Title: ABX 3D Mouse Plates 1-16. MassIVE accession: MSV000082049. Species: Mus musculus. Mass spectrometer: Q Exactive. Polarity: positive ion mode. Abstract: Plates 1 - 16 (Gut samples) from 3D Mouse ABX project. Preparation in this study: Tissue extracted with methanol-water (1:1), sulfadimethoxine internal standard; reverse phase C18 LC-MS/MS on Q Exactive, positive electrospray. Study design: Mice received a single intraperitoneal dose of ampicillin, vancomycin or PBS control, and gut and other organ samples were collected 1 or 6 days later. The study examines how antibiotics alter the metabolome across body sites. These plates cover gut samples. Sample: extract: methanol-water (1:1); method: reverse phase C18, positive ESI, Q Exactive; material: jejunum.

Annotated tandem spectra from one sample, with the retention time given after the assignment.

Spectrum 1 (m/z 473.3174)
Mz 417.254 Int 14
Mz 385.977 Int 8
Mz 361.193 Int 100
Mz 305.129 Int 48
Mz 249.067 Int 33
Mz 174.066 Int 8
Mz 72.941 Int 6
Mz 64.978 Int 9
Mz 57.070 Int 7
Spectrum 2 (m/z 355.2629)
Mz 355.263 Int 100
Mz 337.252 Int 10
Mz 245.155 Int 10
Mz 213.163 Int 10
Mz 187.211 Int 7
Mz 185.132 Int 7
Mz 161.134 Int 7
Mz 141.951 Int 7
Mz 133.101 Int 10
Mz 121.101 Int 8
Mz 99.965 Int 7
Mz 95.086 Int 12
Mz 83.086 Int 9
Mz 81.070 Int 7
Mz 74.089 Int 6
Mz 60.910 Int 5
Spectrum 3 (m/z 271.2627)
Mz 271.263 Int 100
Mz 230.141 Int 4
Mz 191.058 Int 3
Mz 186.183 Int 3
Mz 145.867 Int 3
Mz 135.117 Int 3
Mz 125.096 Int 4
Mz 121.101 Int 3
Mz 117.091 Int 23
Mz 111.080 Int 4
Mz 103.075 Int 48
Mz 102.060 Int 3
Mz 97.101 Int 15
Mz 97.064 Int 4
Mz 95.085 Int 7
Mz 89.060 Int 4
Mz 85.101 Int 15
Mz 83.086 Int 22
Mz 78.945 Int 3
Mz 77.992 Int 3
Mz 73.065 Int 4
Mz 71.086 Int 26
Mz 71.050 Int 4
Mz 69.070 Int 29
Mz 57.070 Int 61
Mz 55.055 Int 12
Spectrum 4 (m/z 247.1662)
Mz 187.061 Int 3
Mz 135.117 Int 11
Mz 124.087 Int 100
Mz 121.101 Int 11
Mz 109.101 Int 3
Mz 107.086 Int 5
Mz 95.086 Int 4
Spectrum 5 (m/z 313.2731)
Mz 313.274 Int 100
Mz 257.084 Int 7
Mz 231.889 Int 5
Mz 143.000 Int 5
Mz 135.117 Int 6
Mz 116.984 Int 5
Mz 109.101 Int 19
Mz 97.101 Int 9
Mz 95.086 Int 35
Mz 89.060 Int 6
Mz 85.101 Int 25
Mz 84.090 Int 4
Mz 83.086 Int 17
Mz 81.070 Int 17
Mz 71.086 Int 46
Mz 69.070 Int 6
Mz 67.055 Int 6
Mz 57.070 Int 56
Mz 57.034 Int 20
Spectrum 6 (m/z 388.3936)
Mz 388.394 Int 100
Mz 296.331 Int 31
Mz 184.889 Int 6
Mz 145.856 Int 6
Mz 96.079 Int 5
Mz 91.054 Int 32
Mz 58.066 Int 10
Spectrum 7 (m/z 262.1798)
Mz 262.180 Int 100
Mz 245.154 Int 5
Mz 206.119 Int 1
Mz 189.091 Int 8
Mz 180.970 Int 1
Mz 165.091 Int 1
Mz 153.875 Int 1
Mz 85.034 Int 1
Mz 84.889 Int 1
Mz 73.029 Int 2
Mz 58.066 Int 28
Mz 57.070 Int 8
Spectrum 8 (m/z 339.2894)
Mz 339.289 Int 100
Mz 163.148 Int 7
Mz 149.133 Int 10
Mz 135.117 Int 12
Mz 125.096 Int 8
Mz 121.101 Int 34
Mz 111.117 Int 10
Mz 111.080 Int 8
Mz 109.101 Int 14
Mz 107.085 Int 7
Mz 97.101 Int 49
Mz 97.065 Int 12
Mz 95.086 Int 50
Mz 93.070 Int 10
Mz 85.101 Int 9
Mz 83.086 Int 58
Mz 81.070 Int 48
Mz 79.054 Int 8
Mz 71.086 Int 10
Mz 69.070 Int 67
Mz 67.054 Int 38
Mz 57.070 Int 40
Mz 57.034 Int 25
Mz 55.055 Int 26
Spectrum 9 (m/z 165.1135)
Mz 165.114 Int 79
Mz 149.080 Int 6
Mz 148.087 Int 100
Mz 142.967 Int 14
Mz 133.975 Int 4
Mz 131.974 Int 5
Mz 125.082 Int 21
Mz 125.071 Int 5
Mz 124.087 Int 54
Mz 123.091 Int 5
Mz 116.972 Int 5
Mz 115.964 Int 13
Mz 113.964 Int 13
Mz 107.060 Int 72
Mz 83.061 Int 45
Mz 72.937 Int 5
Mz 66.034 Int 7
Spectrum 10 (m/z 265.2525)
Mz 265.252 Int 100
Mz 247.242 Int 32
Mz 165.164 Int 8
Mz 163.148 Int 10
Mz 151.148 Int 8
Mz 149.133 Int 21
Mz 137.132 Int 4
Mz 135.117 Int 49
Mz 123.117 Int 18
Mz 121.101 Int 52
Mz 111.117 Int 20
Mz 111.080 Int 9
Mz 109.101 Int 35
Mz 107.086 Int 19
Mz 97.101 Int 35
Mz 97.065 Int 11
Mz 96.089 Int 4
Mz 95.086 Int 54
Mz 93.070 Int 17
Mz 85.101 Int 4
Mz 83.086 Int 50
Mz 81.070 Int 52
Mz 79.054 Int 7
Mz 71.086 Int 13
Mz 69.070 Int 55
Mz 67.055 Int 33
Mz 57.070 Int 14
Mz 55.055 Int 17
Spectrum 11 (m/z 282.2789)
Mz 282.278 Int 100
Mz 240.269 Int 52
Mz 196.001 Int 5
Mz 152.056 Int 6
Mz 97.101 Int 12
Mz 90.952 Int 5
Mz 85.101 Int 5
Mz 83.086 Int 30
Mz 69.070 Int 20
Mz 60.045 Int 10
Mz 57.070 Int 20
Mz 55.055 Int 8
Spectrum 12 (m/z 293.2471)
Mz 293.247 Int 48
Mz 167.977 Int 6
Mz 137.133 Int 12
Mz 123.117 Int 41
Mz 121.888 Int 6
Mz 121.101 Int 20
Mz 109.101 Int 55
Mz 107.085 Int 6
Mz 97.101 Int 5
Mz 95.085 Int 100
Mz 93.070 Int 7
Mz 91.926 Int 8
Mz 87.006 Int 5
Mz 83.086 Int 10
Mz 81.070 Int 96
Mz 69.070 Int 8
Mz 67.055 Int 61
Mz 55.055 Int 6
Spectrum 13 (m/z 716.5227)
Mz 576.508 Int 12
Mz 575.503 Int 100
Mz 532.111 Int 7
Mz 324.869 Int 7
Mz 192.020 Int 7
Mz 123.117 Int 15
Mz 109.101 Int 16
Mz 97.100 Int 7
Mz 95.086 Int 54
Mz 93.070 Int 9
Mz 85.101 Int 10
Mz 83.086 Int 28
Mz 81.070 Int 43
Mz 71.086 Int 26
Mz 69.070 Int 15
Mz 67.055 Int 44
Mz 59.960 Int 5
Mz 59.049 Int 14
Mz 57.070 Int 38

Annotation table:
1 (473.3174): C29H46O3P+; most likely C29H45O3P as [M+H]+. No structure assigned. Class: Benzene and substituted derivatives. tR 536 s.
Chance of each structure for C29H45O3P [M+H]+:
CC(C)(C)c1ccc(OP(C)(=O)Oc2ccc(C(C)(C)C)cc2C(C)(C)C)c(C(C)(C)C)c1 (0.25)
bis(2,4-ditert-butylphenyl) methyl phosphite, COP(Oc1ccc(C(C)(C)C)cc1C(C)(C)C)Oc1ccc(C(C)(C)C)cc1C(C)(C)C (0.14)
Cc1cc(C(C)(C)C)c(OP(O)Oc2ccc(C(C)(C)C)cc2C(C)(C)C)c(C(C)(C)C)c1 (0.11)
something else (0.50)
Peaks:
417.254: C25H38O3P+ (C4H8 lost)
361.193: C21H30O3P+
305.129: C17H22O3P+
249.067: C13H14O3P+
57.070: C4H9+
2 (355.2629): Ion formula C24H35O2+; adduct and structure open. tR 515 s.
Peaks:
355.263: C24H35O2+ (precursor)
337.252: C24H33O+ (H2O lost)
213.163: C16H21+
185.132: C14H17+
133.101: C10H13+
121.101: C9H13+
95.086: C7H11+
83.086: C6H11+
81.070: C6H9+
3 (271.2627): C17H35O2+; most likely C17H34O2 as [M+H]+. No structure assigned. Class: Fatty Acyls. tR 543 s.
Chance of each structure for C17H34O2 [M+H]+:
Methyl hexadecanoate, CCCCCCCCCCCCCCCC(=O)OC (0.37)
something else (0.63)
Peaks:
271.263: C17H35O2+ (precursor)
135.117: C10H15+
125.096: C8H13O+
121.101: C9H13+
117.091: C6H13O2+
111.080: C7H11O+
103.075: C5H11O2+
97.101: C7H13+
97.064: C6H9O+
95.085: C7H11+
85.101: C6H13+
83.086: C6H11+
73.065: C4H9O+
71.086: C5H11+
71.050: C4H7O+
69.070: C5H9+
57.070: C4H9+
55.055: C4H7+
4 (247.1662): Ion formula C12H19N6+; adduct and structure open. tR 529 s.
Peaks:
124.087: C6H10N3+
107.086: C8H11+
5 (313.2731): Ion formula C19H37O3+; adduct and structure open. Class: Glycerolipids. tR 486 s.
Peaks:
313.274: C19H37O3+ (precursor)
135.117: C10H15+
109.101: C8H13+
97.101: C7H13+
95.086: C7H11+
85.101: C6H13+
83.086: C6H11+
81.070: C6H9+
71.086: C5H11+
69.070: C5H9+
67.055: C5H7+
57.070: C4H9+
57.034: C3H5O+
6 (388.3936): N-Benzyldimethylstearyl ammonium, CCCCCCCCCCCCCCCCCC[N+](C)(C)Cc1ccccc1 or a close isomer (C27H50N, [M]+). Class: Benzene and substituted derivatives. tR 477 s.
Chance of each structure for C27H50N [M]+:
N-Benzyldimethylstearyl ammonium, CCCCCCCCCCCCCCCCCC[N+](C)(C)Cc1ccccc1 (0.95)
something else (0.05)
Peaks:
388.394: C27H50N+ (precursor)
296.331: C20H42N+ (C7H8 lost)
91.054: C7H7+
58.066: C3H8N+
7 (262.1798): Ion formula C16H24NO2+; adduct and structure open. tR 706 s.
Peaks:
262.180: C16H24NO2+ (precursor)
245.154: C16H21O2+ (NH3 lost)
189.091: C12H13O2+ (C4H11N lost)
165.091: C10H13O2+ (C6H11N lost)
73.029: C3H5O2+
58.066: C3H8N+
57.070: C4H9+
8 (339.2894): C21H39O3+; most likely C21H40O4 as [M+H-H2O]+. No structure assigned. Class: Glycerolipids. tR 518 s.
Peaks:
339.289: C21H39O3+ (precursor)
163.148: C12H19+
149.133: C11H17+
135.117: C10H15+
125.096: C8H13O+
121.101: C9H13+
111.117: C8H15+
111.080: C7H11O+
109.101: C8H13+
107.085: C8H11+
97.101: C7H13+
97.065: C6H9O+
95.086: C7H11+
93.070: C7H9+
85.101: C6H13+
83.086: C6H11+
81.070: C6H9+
79.054: C6H7+
71.086: C5H11+
69.070: C5H9+
67.054: C5H7+
57.070: C4H9+
57.034: C3H5O+
55.055: C4H7+
9 (165.1135): Ion formula C8H13N4+; adduct and structure open. tR 707 s.
Peaks:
165.114: C8H13N4+ (precursor)
148.087: C8H10N3+ (NH3 lost)
125.082: C5H9N4+ (C3H4 lost)
124.087: C6H10N3+ (C2H3N lost)
123.091: C7H11N2+ (CH2N2 lost)
107.060: C6H7N2+ (C2H6N2 lost)
83.061: C4H7N2+ (C4H6N2 lost)
66.034: C4H4N+ (C4H9N3 lost)
10 (265.2525): [M+H-H2O]+ of FA 18:1, C18H34O2; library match, given at the level the spectrum supports. (fatty acid). tR 496 s.
Peaks:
265.252: C18H33O+ (precursor)
247.242: C18H31+ (H2O lost)
165.164: C12H21+
163.148: C12H19+
151.148: C11H19+
149.133: C11H17+
137.132: C10H17+
135.117: C10H15+
123.117: C9H15+
121.101: C9H13+
111.117: C8H15+
111.080: C7H11O+
109.101: C8H13+
107.086: C8H11+
97.101: C7H13+
97.065: C6H9O+
95.086: C7H11+
93.070: C7H9+
85.101: C6H13+
83.086: C6H11+
81.070: C6H9+
79.054: C6H7+
71.086: C5H11+
69.070: C5H9+
67.055: C5H7+
57.070: C4H9+
55.055: C4H7+
11 (282.2789): Ion formula C18H36NO+; adduct and structure open. tR 705 s.
Peaks:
282.278: C18H36NO+ (precursor)
240.269: C16H34N+ (C2H2O lost)
97.101: C7H13+
85.101: C6H13+
83.086: C6H11+
69.070: C5H9+
60.045: C2H6NO+
57.070: C4H9+
55.055: C4H7+
12 (293.2471): Ion formula C19H33O2+; adduct and structure open. Class: Fatty Acyls. tR 499 s.
Peaks:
293.247: C19H33O2+ (precursor)
137.133: C10H17+
123.117: C9H15+
121.101: C9H13+
109.101: C8H13+
107.085: C8H11+
97.101: C7H13+
95.085: C7H11+
93.070: C7H9+
83.086: C6H11+
81.070: C6H9+
69.070: C5H9+
67.055: C5H7+
55.055: C4H7+
13 (716.5227): PE 34:2, C39H74NO8P, [M+H]+; phosphatidylethanolamine by its class-specific fragments. tR 548 s.
Peaks:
575.503: C37H67O4+
123.117: C9H15+
109.101: C8H13+
97.100: C7H13+
95.086: C7H11+
93.070: C7H9+
85.101: C6H13+
83.086: C6H11+
81.070: C6H9+
71.086: C5H11+
69.070: C5H9+
67.055: C5H7+
59.049: C3H7O+
57.070: C4H9+
